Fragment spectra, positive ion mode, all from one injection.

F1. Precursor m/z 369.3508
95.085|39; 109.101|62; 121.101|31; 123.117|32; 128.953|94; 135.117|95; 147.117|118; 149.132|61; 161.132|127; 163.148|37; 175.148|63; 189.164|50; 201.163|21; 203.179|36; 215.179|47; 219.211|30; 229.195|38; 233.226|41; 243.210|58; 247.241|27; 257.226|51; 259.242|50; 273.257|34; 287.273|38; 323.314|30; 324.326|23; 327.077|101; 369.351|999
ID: The ion is C27H45+. Eluted at 12.2 min.
Possible structures (probability): 0.30 Cholesterol, CC(C)CCCC(C)C1CCC2C3CC=C4CC(O)CCC4(C)C3CCC12C as [M+H-H2O]+ | 0.09 5-beta-cholestan-3-beta,6-beta-diol, CC(C)CCCC(C)C1CCC2C3CC(O)C4CC(O)CCC4(C)C3CCC12C as [M+H-2H2O]+ | 0.04 CC(C)CCCC(C)C1CCC2C3CCC4CC(O)CC(O)C4(C)C3CCC12C as [M+H-2H2O]+ | 0.03 5beta-cholestane-3alpha,7alpha-diol, CC(C)CCCC(C)C1CCC2C3C(O)CC4CC(O)CCC4(C)C3CCC12C as [M+H-2H2O]+ | 0.54 not listed
Annotated peaks: 369.351 = C27H45+ precursor | 287.273 = C21H35+ (C6H10 lost) | 273.257 = C20H33+ (C7H12 lost) | 259.242 = C19H31+ | 257.226 = C19H29+ | 247.241 = C18H31+ | 243.210 = C18H27+ | 233.226 = C17H29+ | 229.195 = C17H25+ | 219.211 = C16H27+ | 215.179 = C16H23+ | 203.179 = C15H23+ | 201.163 = C15H21+ | 189.164 = C14H21+ | 175.148 = C13H19+ | 163.148 = C12H19+ | 161.132 = C12H17+ | 149.132 = C11H17+ | 147.117 = C11H15+ | 135.117 = C10H15+ | 123.117 = C9H15+ | 121.101 = C9H13+ | 109.101 = C8H13+ | 95.085 = C7H11+

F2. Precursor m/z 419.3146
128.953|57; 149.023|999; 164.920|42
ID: The ion is C26H43O4+. Eluted at 14.8 min.
Possible structures for C26H42O4 [M+H]+ (probability): 0.11 Diisononyl phthalate, CC(C)CCCCCCOC(=O)c1ccccc1C(=O)OCCCCCCC(C)C | 0.04 Octyl decyl phthalate, CCCCCCCCCCOC(=O)c1ccccc1C(=O)OCCCCCCCC | 0.03 Dinonyl phthalate, CCCCCCCCCOC(=O)c1ccccc1C(=O)OCCCCCCCCC | 0.82 not listed
Annotated peaks: 149.023 = C8H5O3+

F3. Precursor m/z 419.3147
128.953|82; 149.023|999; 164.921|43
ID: The ion is C26H43O4+. Likely class: Benzene and substituted derivatives. Eluted at 15.0 min.
Possible structures for C26H42O4 [M+H]+ (probability): 0.15 Diisononyl phthalate, CC(C)CCCCCCOC(=O)c1ccccc1C(=O)OCCCCCCC(C)C | 0.04 Octyl decyl phthalate, CCCCCCCCCCOC(=O)c1ccccc1C(=O)OCCCCCCCC | 0.03 Di(2-nonyl) phthalate, CCCCCCCC(C)OC(=O)c1ccccc1C(=O)OC(C)CCCCCCC | 0.78 not listed
Annotated peaks: 149.023 = C8H5O3+

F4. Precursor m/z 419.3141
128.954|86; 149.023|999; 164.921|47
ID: The ion is C26H43O4+. Likely class: Benzene and substituted derivatives. Eluted at 17.2 min.
Possible structures for C26H42O4 [M+H]+ (probability): 0.13 Diisononyl phthalate, CC(C)CCCCCCOC(=O)c1ccccc1C(=O)OCCCCCCC(C)C | 0.04 Octyl decyl phthalate, CCCCCCCCCCOC(=O)c1ccccc1C(=O)OCCCCCCCC | 0.83 not listed
Annotated peaks: 149.023 = C8H5O3+

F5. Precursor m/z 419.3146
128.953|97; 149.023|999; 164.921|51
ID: The ion is C26H43O4+. Eluted at 18.4 min.
Possible structures for C26H42O4 [M+H]+ (probability): 0.13 Diisononyl phthalate, CC(C)CCCCCCOC(=O)c1ccccc1C(=O)OCCCCCCC(C)C | 0.04 Octyl decyl phthalate, CCCCCCCCCCOC(=O)c1ccccc1C(=O)OCCCCCCCC | 0.83 not listed
Annotated peaks: 149.023 = C8H5O3+

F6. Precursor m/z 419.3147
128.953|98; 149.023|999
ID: The ion is C26H43O4+. Eluted at 19.6 min.
Possible structures for C26H42O4 [M+H]+ (probability): 0.13 Diisononyl phthalate, CC(C)CCCCCCOC(=O)c1ccccc1C(=O)OCCCCCCC(C)C | 0.04 Octyl decyl phthalate, CCCCCCCCCCOC(=O)c1ccccc1C(=O)OCCCCCCCC | 0.03 Di(2-nonyl) phthalate, CCCCCCCC(C)OC(=O)c1ccccc1C(=O)OC(C)CCCCCCC | 0.80 not listed
Annotated peaks: 149.023 = C8H5O3+

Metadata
Mass spectrometer: LTQ Velos ETD
Run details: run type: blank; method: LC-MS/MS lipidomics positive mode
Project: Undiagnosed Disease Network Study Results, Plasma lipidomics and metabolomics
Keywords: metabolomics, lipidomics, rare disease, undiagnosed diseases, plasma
